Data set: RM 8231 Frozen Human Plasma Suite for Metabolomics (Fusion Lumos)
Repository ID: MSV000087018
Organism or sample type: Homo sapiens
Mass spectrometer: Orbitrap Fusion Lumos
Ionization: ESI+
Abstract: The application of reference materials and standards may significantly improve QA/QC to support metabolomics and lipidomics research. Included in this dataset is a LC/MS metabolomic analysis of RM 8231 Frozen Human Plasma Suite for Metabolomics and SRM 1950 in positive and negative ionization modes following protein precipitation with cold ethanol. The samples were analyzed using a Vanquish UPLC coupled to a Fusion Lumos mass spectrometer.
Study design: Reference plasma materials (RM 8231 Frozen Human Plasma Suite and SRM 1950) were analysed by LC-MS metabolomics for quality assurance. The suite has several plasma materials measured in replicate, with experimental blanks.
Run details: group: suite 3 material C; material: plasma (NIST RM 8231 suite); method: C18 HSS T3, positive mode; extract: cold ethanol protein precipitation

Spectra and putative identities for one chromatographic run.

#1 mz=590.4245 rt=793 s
pico m/z 57.0694, int. 26 C4H9+
pico m/z 71.0849, int. 45 C5H11+
pico m/z 85.1005, int. 27 C6H13+
pico m/z 89.0590, int. 100
pico m/z 121.0639, int. 21 C8H9O+
pico m/z 133.0850, int. 70
pico m/z 165.0898, int. 16 C10H13O2+
pico m/z 177.1113, int. 17
pico m/z 247.2046, int. 30 C17H27O+
pico m/z 291.2305, int. 34 C19H31O2+
ID: C31H60NO9+; most likely C31H56O9 as [M+NH4]+. No structure assigned. Class: Phenol ethers.
Ranked candidates for C31H56O9 [M+NH4]+: 0.42 CCCCCCCCCc1ccc(OCCOCCOCCOCCOCCOCCOCCOCCO)cc1; 0.07 CCCCCCC(C)(C)c1ccc(OCCOCCOCCOCCOCCOCCOCCOCCO)cc1; 0.03 CCC(C)CCC(CC)c1ccc(OCCOCCOCCOCCOCCOCCOCCOCCO)cc1; 0.48 other

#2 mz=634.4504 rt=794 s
pico m/z 57.0695, int. 19 C4H9+
pico m/z 71.0850, int. 46 C5H11+
pico m/z 85.1005, int. 22 C6H13+
pico m/z 87.0435, int. 11 C4H7O2+
pico m/z 89.0590, int. 100 C4H9O2+
pico m/z 121.0640, int. 17 C8H9O+
pico m/z 133.0851, int. 54 C6H13O3+
pico m/z 177.1113, int. 9 C8H17O4+
pico m/z 247.2044, int. 26 C17H27O+
pico m/z 291.2308, int. 27 C19H31O2+
ID: [M+NH4]+ of C33H60O10. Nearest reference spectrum Nonoxynol-9, CCCCCCCCCc1ccc(OCCOCCOCCOCCOCCOCCOCCOCCOCCO)cc1; the fit is partial, so an isomer is as likely. Belongs to Benzenoids / Phenol ethers.

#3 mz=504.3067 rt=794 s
pico m/z 86.0958, int. 100 C5H12N+
pico m/z 104.1063, int. 79 C5H14NO+
pico m/z 124.9990, int. 47 C2H6O4P+
pico m/z 163.0145, int. 21 C5H8O4P+
pico m/z 167.0544, int. 23
pico m/z 181.0250, int. 20 C5H10O5P+
pico m/z 184.0724, int. 43 C5H15NO4P+
pico m/z 240.0980, int. 17 C8H19NO5P+
pico m/z 299.0609, int. 21
pico m/z 363.2888, int. 20
ID: Composition C25H47NO7P+; not identified further. Class: Glycerophospholipids. May be an in-source fragment.

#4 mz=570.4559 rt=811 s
pico m/z 57.0696, int. 3
pico m/z 86.0956, int. 6
pico m/z 87.0437, int. 4 C4H7O2+
pico m/z 89.0590, int. 100 C4H9O2+
pico m/z 104.1062, int. 23
pico m/z 133.0851, int. 66 C6H13O3+
pico m/z 177.1114, int. 19 C8H17O4+
pico m/z 184.0727, int. 9
pico m/z 371.2266, int. 14
pico m/z 511.2820, int. 4
ID: Composition C29H64NO9+; not identified further. Class: Organooxygen compounds.

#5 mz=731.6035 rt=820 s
pico m/z 60.0805, int. 14 C3H10N+
pico m/z 70.0647, int. 22 C4H8N+
pico m/z 81.0694, int. 7 C6H9+
pico m/z 86.0959, int. 10 C5H12N+
pico m/z 95.0849, int. 10 C7H11+
pico m/z 116.0700, int. 29 C5H10NO2+
pico m/z 184.0726, int. 100 C5H15NO4P+
pico m/z 185.0758, int. 17
pico m/z 378.2994, int. 75 C26H38N2+•
pico m/z 437.3723, int. 9 C24H54O4P+
ID: Composition C41H84N2O6P+; not identified further.

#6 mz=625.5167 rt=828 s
pico m/z 57.0694, int. 79 C4H9+
pico m/z 67.0537, int. 78 C5H7+
pico m/z 69.0693, int. 56 C5H9+
pico m/z 71.0850, int. 54 C5H11+
pico m/z 79.0536, int. 56 C6H7+
pico m/z 81.0692, int. 87 C6H9+
pico m/z 91.0535, int. 79 C7H7+
pico m/z 93.0691, int. 58 C7H9+
pico m/z 95.0848, int. 100 C7H11+
pico m/z 625.5163, int. 49 precursor
ID: Composition C41H69O4+; not identified further. Class: Glycerolipids.

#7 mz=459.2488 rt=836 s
pico m/z 98.9833, int. 54 H4O4P+
pico m/z 119.0846, int. 29 C9H11+
pico m/z 133.1001, int. 30 C10H13+
pico m/z 173.0198, int. 28 C3H10O6P+
pico m/z 175.1472, int. 27 C13H19+
pico m/z 189.1627, int. 43 C14H21+
pico m/z 203.1783, int. 45 C15H23+
pico m/z 269.2252, int. 70 C20H29+ (loss of C3H11O7P)
pico m/z 287.2359, int. 100 C20H31O+ (loss of C3H9O6P)
pico m/z 361.2727, int. 28
ID: [M+H]+ of LPA 20:4, C23H39O7P.

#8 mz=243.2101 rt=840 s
pico m/z 81.0691, int. 38 C6H9+ (loss of C12H18)
pico m/z 95.0847, int. 51 C7H11+ (loss of C11H16)
pico m/z 105.0690, int. 31 C8H9+ (loss of C10H18)
pico m/z 107.0847, int. 28 C8H11+ (loss of C10H16)
pico m/z 109.1003, int. 28 C8H13+ (loss of C10H14)
pico m/z 133.1003, int. 33 C10H13+ (loss of C8H14)
pico m/z 135.1158, int. 37 C10H15+ (loss of C8H12)
pico m/z 147.1159, int. 60 C11H15+ (loss of C7H12)
pico m/z 161.1314, int. 40 C12H17+ (loss of C6H10)
pico m/z 243.2097, int. 100 precursor
ID: Composition C18H27+; not identified further.

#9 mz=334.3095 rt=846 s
pico m/z 67.0537, int. 65 C5H7+
pico m/z 81.0692, int. 100 C6H9+
pico m/z 83.0848, int. 21 C6H11+
pico m/z 95.0848, int. 96 C7H11+
pico m/z 107.0848, int. 23 C8H11+
pico m/z 109.1004, int. 61 C8H13+
pico m/z 121.1005, int. 27 C9H13+
pico m/z 123.1159, int. 37 C9H15+
pico m/z 135.1161, int. 23 C10H15+ (loss of C12H25NO)
pico m/z 317.2828, int. 57
ID: Composition C22H40NO+; not identified further. Class: Fatty Acyls.

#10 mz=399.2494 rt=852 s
pico m/z 86.0957, int. 8
pico m/z 95.0848, int. 4 C7H11+
pico m/z 161.0287, int. 7
pico m/z 171.0044, int. 19
pico m/z 189.0148, int. 34 C8H6NaO4+
pico m/z 301.1399, int. 100 C16H22NaO4+ (loss of C7H14)
pico m/z 313.2036, int. 4
pico m/z 319.1938, int. 7
pico m/z 337.2039, int. 9
pico m/z 399.2497, int. 29 precursor
ID: C23H36NaO4+; most likely C23H36O4 as [M+Na]+. No structure assigned. Class: Benzene and substituted derivatives.
Ranked candidates for C23H36O4 [M+Na]+: 0.06 2-O-heptan-2-yl 1-O-octyl benzene-1,2-dicarboxylate, CCCCCCCCOC(=O)c1ccccc1C(=O)OC(C)CCCCC; 0.06 CCCCCCCCOC(=O)c1ccccc1C(=O)OC(C(C)C)C(C)C; 0.05 2-O-heptan-4-yl 1-O-octyl benzene-1,2-dicarboxylate, CCCCCCCCOC(=O)c1ccccc1C(=O)OC(CCC)CCC; 0.04 1-O-heptyl 2-O-octyl benzene-1,2-dicarboxylate, CCCCCCCCOC(=O)c1ccccc1C(=O)OCCCCCCC (in silico); 0.03 CCCCCCCCOC(=O)c1ccccc1C(=O)OC(C)CCC(C)C; 0.76 other

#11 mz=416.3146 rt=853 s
pico m/z 73.0462, int. 24
pico m/z 76.0387, int. 100 C2H6NO2+
pico m/z 81.0692, int. 22 C6H9+
pico m/z 91.0566, int. 36
pico m/z 95.0848, int. 18 C7H11+
pico m/z 135.1157, int. 19 C10H15+
pico m/z 323.2721, int. 34
pico m/z 341.2844, int. 24
pico m/z 345.9760, int. 24
pico m/z 416.3122, int. 25 precursor
ID: Composition C26H42NO3+; not identified further. Class: Steroids and steroid derivatives.
Ranked candidates for C26H43NO4 [M+H-H2O]+: 0.30 Glycolithocholic acid, CC(CCC(=O)NCC(=O)O)C1CCC2C3CCC4CC(O)CCC4(C)C3CCC12C; 0.70 other

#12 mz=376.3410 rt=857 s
pico m/z 57.0694, int. 100 C4H9+
pico m/z 71.0850, int. 78 C5H11+
pico m/z 72.0802, int. 34
pico m/z 81.0691, int. 25 C6H9+
pico m/z 85.1005, int. 41 C6H13+
pico m/z 95.0847, int. 51 C7H11+
pico m/z 97.1005, int. 25 C7H13+
pico m/z 109.1004, int. 25 C8H13+
pico m/z 341.3039, int. 60
pico m/z 345.2090, int. 51
ID: Composition C21H46NO4+; not identified further. Class: Glycerolipids.

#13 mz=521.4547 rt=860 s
pico m/z 57.0694, int. 95 C4H9+
pico m/z 67.0537, int. 44 C5H7+
pico m/z 69.0693, int. 68 C5H9+
pico m/z 71.0849, int. 58 C5H11+
pico m/z 81.0692, int. 67 C6H9+
pico m/z 83.0848, int. 57 C6H11+
pico m/z 95.0848, int. 95 C7H11+
pico m/z 97.1004, int. 46 C7H13+
pico m/z 109.1003, int. 61 C8H13+
pico m/z 521.4545, int. 100 precursor
ID: Composition C33H61O4+; not identified further. Class: Glycerolipids.

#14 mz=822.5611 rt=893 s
pico m/z 86.0957, int. 17 C5H12N+
pico m/z 124.9991, int. 8 C2H6O4P+
pico m/z 184.0726, int. 100 C5H15NO4P+
pico m/z 185.0759, int. 19
pico m/z 186.0771, int. 7
ID: C46H81NO9P+; most likely C46H80NO9P as [M+H]+. No structure assigned. Class: Glycerophospholipids.

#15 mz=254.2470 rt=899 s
pico m/z 55.0539, int. 71 C4H7+ (loss of C12H25NO)
pico m/z 57.0695, int. 73 C4H9+ (loss of C12H23NO)
pico m/z 69.0693, int. 100 C5H9+ (loss of C11H23NO)
pico m/z 71.0850, int. 30 C5H11+ (loss of C11H21NO)
pico m/z 81.0692, int. 28 C6H9+ (loss of C10H23NO)
pico m/z 83.0849, int. 82 C6H11+ (loss of C10H21NO)
pico m/z 95.0848, int. 25 C7H11+ (loss of C9H21NO)
pico m/z 97.1005, int. 52 C7H13+ (loss of C9H19NO)
pico m/z 100.0750, int. 20 C5H10NO+ (loss of C11H22)
pico m/z 254.2472, int. 34 precursor
ID: Composition C16H32NO+; not identified further.

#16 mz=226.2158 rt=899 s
pico m/z 55.0538, int. 62 C4H7+ (loss of C10H21NO)
pico m/z 57.0694, int. 54 C4H9+ (loss of C10H19NO)
pico m/z 69.0693, int. 100 C5H9+ (loss of C9H19NO)
pico m/z 71.0850, int. 23 C5H11+ (loss of C9H17NO)
pico m/z 81.0693, int. 23 C6H9+ (loss of C8H19NO)
pico m/z 83.0849, int. 50 C6H11+ (loss of C8H17NO)
pico m/z 97.1004, int. 33 C7H13+ (loss of C7H15NO)
pico m/z 135.1161, int. 23
pico m/z 191.1784, int. 24 C14H23+ (loss of H2O + NH3)
pico m/z 226.2155, int. 40 precursor
ID: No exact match. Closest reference: FA 18:1 amide ([M+H]+ 282.2791), shifted by -56.0626 (-C4H8). So [M+H]+ of C14H27NO. Probably C4H8 fewer (shorter chain); the site is not known. The formula is firmer than the structure.

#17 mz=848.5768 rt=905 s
pico m/z 57.9544, int. 4
pico m/z 57.9575, int. 5
pico m/z 73.0506, int. 5
pico m/z 73.8947, int. 4
pico m/z 86.0957, int. 17 C5H12N+
pico m/z 124.9985, int. 11 C2H6O4P+
pico m/z 184.0725, int. 100 C5H15NO4P+
pico m/z 548.0528, int. 4
pico m/z 823.5674, int. 5
ID: C48H83NO9P+; most likely C48H82NO9P as [M+H]+. No structure assigned. Class: Glycerophospholipids.

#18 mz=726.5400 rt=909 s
pico m/z 55.0537, int. 8 C4H7+
pico m/z 67.0536, int. 15 C5H7+
pico m/z 69.0692, int. 15 C5H9+
pico m/z 81.0691, int. 20 C6H9+
pico m/z 83.0847, int. 10 C6H11+
pico m/z 95.0846, int. 20 C7H11+
pico m/z 109.1002, int. 10 C8H13+
pico m/z 292.2987, int. 11 C20H38N+
pico m/z 337.2725, int. 100
pico m/z 390.2758, int. 19 C27H36NO+
ID: C41H77NO7P+; most likely C41H76NO7P as [M+H]+. No structure assigned. Class: Glycerophospholipids.

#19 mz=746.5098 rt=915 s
pico m/z 67.0537, int. 4 C5H7+
pico m/z 79.0536, int. 4
pico m/z 81.0692, int. 4
pico m/z 86.0957, int. 11 C5H12N+
pico m/z 91.0535, int. 4
pico m/z 124.9990, int. 7 C2H6O4P+
pico m/z 184.0726, int. 100 C5H15NO4P+
pico m/z 185.0759, int. 11
pico m/z 364.2615, int. 4 C25H34NO+
pico m/z 383.2578, int. 7
ID: The ion is best explained as C43H73NO7P+.

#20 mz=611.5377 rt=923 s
pico m/z 55.0538, int. 26 C4H7+
pico m/z 57.0331, int. 37 C3H5O+
pico m/z 57.0694, int. 100 C4H9+
pico m/z 69.0693, int. 39 C5H9+
pico m/z 71.0849, int. 79 C5H11+
pico m/z 81.0692, int. 9 C6H9+
pico m/z 83.0848, int. 34 C6H11+
pico m/z 85.1004, int. 48 C6H13+
pico m/z 97.1004, int. 28 C7H13+
pico m/z 111.1159, int. 10 C8H15+
ID: The ion is best explained as C41H71O3+.

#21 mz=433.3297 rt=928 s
pico m/z 57.0694, int. 76 C4H9+
pico m/z 71.0850, int. 100 C5H11+
pico m/z 85.1005, int. 70 C6H13+
pico m/z 86.0957, int. 4
pico m/z 149.0224, int. 57 C8H5O3+
ID: Composition C27H45O4+; not identified further. Class: Benzene and substituted derivatives.

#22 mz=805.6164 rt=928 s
pico m/z 69.0693, int. 8 C5H9+
pico m/z 71.0724, int. 12
pico m/z 86.0957, int. 100 C5H12N+
pico m/z 95.0845, int. 7 C7H11+
pico m/z 124.9992, int. 9
pico m/z 146.9808, int. 57 C2H5NaO4P+
pico m/z 184.0724, int. 96
pico m/z 185.0755, int. 12
pico m/z 622.5516, int. 74 C42H72NO2+ (loss of C3H15NNaO4P)
pico m/z 746.5364, int. 21
ID: Composition C45H87N2NaO6P+; not identified further. Class: Sphingolipids.

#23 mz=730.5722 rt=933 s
pico m/z 69.0692, int. 17 C5H9+
pico m/z 81.0691, int. 12 C6H9+
pico m/z 83.0847, int. 14 C6H11+
pico m/z 95.0845, int. 13 C7H11+
pico m/z 97.1003, int. 11 C7H13+
pico m/z 109.1002, int. 9 C8H13+
pico m/z 184.0721, int. 13 C5H15NO4P+
pico m/z 294.3141, int. 16 C20H40N+
pico m/z 339.2878, int. 100 C21H39O3+
pico m/z 392.2911, int. 19 C27H38NO+
ID: Composition C41H81NO7P+; not identified further. Class: Glycerophospholipids.

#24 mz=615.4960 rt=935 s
pico m/z 57.0694, int. 32 C4H9+
pico m/z 67.0536, int. 51 C5H7+
pico m/z 69.0693, int. 39 C5H9+
pico m/z 81.0692, int. 62 C6H9+
pico m/z 83.0847, int. 27 C6H11+
pico m/z 93.0691, int. 42 C7H9+
pico m/z 95.0848, int. 58 C7H11+
pico m/z 109.1003, int. 29 C8H13+
pico m/z 119.0847, int. 29 C9H11+
pico m/z 615.4957, int. 100 precursor
ID: C39H67O5+; most likely C39H66O5 as [M+H]+. No structure assigned. Class: Glycerolipids.

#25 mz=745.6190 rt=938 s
pico m/z 60.0802, int. 4
pico m/z 86.0957, int. 17 C5H12N+
pico m/z 87.0991, int. 3
pico m/z 124.9991, int. 9 C2H6O4P+
pico m/z 146.9807, int. 3
pico m/z 184.0725, int. 100 C5H15NO4P+
pico m/z 185.0758, int. 28
pico m/z 186.0772, int. 10
ID: C42H86N2O6P+; most likely C42H85N2O6P as [M+H]+. No structure assigned.

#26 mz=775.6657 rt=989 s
pico m/z 60.0803, int. 3
pico m/z 86.0957, int. 14 C5H12N+
pico m/z 124.9991, int. 8 C2H6O4P+
pico m/z 184.0727, int. 100 C5H15NO4P+
pico m/z 185.0760, int. 12
ID: sphingomyelin; SM 39:0;O2; C44H91N2O6P; [M+H]+.

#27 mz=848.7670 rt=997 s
pico m/z 55.0538, int. 12 C4H7+
pico m/z 57.0694, int. 15 C4H9+
pico m/z 67.0537, int. 15 C5H7+
pico m/z 69.0694, int. 15 C5H9+
pico m/z 81.0692, int. 24 C6H9+
pico m/z 83.0850, int. 16 C6H11+
pico m/z 86.0957, int. 21 C5H12N+
pico m/z 95.0849, int. 21 C7H11+
pico m/z 184.0726, int. 100 C9H12O4+•
pico m/z 549.4870, int. 25
ID: Precursor ion composition C53H102NO6+; no structure assigned.

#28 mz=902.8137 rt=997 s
pico m/z 67.0537, int. 28 C5H7+
pico m/z 69.0694, int. 23 C5H9+
pico m/z 81.0692, int. 36 C6H9+
pico m/z 83.0848, int. 27 C6H11+
pico m/z 86.0957, int. 23 C5H12N+
pico m/z 95.0847, int. 36 C7H11+
pico m/z 97.1006, int. 17 C7H13+
pico m/z 109.1004, int. 17 C8H13+
pico m/z 184.0724, int. 100 C9H12O4+•
pico m/z 603.5328, int. 36
ID: Precursor ion composition C57H108NO6+; no structure assigned.

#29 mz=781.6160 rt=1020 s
pico m/z 60.0803, int. 3
pico m/z 86.0958, int. 14 C5H12N+
pico m/z 124.9991, int. 8
pico m/z 184.0727, int. 100
pico m/z 185.0760, int. 13
ID: Composition C43H87N2NaO6P+; not identified further. Class: Sphingolipids. Another ion of the same compound would help confirm this.

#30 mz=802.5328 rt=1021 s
pico m/z 57.0696, int. 11 C4H9+
pico m/z 71.0725, int. 9
pico m/z 81.0694, int. 7 C6H9+
pico m/z 86.0959, int. 65 C5H12N+
pico m/z 95.0850, int. 9 C7H11+
pico m/z 146.9811, int. 100 C2H5NaO4P+
pico m/z 184.0727, int. 51
pico m/z 313.2728, int. 9
pico m/z 619.4675, int. 51 C41H63O4+ (loss of C3H15NNaO4P)
pico m/z 743.4597, int. 7
ID: Composition C44H78NNaO8P+; not identified further. Class: Glycerophospholipids.
